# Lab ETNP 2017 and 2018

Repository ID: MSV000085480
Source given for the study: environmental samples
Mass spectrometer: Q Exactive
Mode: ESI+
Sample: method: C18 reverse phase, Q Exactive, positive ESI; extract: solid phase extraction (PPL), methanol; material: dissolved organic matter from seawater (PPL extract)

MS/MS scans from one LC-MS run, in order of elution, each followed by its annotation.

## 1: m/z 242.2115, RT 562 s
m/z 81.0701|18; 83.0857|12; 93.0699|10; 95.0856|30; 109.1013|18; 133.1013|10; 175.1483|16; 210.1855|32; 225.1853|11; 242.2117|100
The ion is C14H28NO2+.
Fragment ions: 81.0701: C6H9+; 83.0857: C6H11+; 93.0699: C7H9+; 95.0856: C7H11+; 109.1013: C8H13+; 133.1013: C10H13+; 175.1483: C13H19+ loss of CH9NO2; 210.1855: C13H24NO+ loss of CH4O; 225.1853: C14H25O2+ loss of NH3; 242.2117: C14H28NO2+ (precursor)

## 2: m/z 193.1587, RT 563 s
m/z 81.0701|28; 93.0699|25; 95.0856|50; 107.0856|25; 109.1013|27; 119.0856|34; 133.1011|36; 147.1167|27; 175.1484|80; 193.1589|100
The ion is C13H21O+. Possibly formed in the source.
Fragment ions: 81.0701: C6H9+; 93.0699: C7H9+; 95.0856: C7H11+ loss of C6H10O; 107.0856: C8H11+ loss of C5H10O; 109.1013: C8H13+ loss of C5H8O; 119.0856: C9H11+ loss of C4H10O; 133.1011: C10H13+ loss of C3H8O; 147.1167: C11H15+ loss of C2H6O; 175.1484: C13H19+ loss of H2O; 193.1589: C13H21O+ (precursor)

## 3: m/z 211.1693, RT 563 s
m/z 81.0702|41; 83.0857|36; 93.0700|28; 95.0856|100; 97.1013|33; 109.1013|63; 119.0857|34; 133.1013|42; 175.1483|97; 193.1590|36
Level 3: related to the [M+H-H2O]+ ion of 3-hydroxylauric acid, CCCCCCCCCC(O)CC(=O)O, with +C (+12.0000 Da). That gives C13H23O2+. The scaffold is a hypothesis.
Fragment ions: 81.0702: C6H9+; 83.0857: C6H11+; 93.0700: C7H9+; 95.0856: C7H11+; 97.1013: C7H13+; 109.1013: C8H13+; 133.1013: C10H13+ loss of C3H10O2; 175.1483: C13H19+ loss of 2 H2O; 193.1590: C13H21O+ loss of H2O

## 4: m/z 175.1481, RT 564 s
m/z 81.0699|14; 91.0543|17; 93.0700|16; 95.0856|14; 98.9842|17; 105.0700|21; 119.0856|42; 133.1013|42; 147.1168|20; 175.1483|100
The ion is C13H19+. May be an in-source fragment of 1.
Fragment ions: 81.0699: C6H9+ loss of C7H10; 91.0543: C7H7+ loss of C6H12; 93.0700: C7H9+ loss of C6H10; 95.0856: C7H11+ loss of C6H8; 105.0700: C8H9+ loss of C5H10; 119.0856: C9H11+ loss of C4H8; 133.1013: C10H13+ loss of C3H6; 147.1168: C11H15+ loss of C2H4; 175.1483: C13H19+ (precursor)

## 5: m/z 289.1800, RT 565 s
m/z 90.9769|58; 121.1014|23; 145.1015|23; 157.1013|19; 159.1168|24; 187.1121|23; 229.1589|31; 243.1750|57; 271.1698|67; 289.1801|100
The ion is C18H25O3+.
Fragment ions: 121.1014: C9H13+; 145.1015: C11H13+; 157.1013: C12H13+; 159.1168: C12H15+; 187.1121: C13H15O+; 229.1589: C16H21O+ loss of C2H4O2; 243.1750: C17H23O+ loss of CH2O2; 271.1698: C18H23O2+ loss of H2O; 289.1801: C18H25O3+ (precursor)

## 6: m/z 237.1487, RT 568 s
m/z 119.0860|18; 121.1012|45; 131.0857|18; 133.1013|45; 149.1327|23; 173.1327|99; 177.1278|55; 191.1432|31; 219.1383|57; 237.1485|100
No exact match. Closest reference: Damsin, C=C1C(=O)OC2C1CCC(C)C1CCC(=O)C12C ([M+H]+ 249.1485), shifted by -12.0000 (-C). Likely C14H20O3, observed as [M+H]+. The link is tentative.
Fragment ions: 119.0860: C9H11+; 121.1012: C9H13+; 131.0857: C10H11+; 133.1013: C10H13+; 149.1327: C11H17+ loss of C3H4O3; 173.1327: C13H17+ loss of CH2O2 + H2O; 177.1278: C12H17O+ loss of C2H4O2; 191.1432: C13H19O+ loss of CH2O2; 219.1383: C14H19O2+ loss of H2O; 237.1485: C14H21O3+ (precursor)

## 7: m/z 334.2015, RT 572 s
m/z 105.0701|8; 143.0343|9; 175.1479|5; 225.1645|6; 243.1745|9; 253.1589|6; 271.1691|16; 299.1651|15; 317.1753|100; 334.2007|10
Likely formula C19H24O4 ([M+NH4]+, ion C19H28NO4+).
Fragment ions: 105.0701: C8H9+; 143.0343: C6H7O4+; 175.1479: C13H19+; 225.1645: C17H21+; 243.1745: C17H23O+ loss of C2H5NO3; 253.1589: C18H21O+ loss of CH7NO3; 271.1691: C18H23O2+ loss of CH5NO2; 299.1651: C19H23O3+ loss of H2O + NH3; 317.1753: C19H25O4+ loss of NH3; 334.2007: C19H28NO4+ (precursor)

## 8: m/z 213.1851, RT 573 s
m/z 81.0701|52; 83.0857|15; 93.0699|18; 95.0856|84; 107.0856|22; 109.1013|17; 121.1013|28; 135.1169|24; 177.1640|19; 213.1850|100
Likely formula C13H24O2 ([M+H]+, ion C13H25O2+).
Fragment ions: 81.0701: C6H9+; 83.0857: C6H11+; 93.0699: C7H9+; 95.0856: C7H11+; 107.0856: C8H11+; 109.1013: C8H13+; 135.1169: C10H15+ loss of C3H10O2; 177.1640: C13H21+ loss of 2 H2O; 213.1850: C13H25O2+ (precursor)
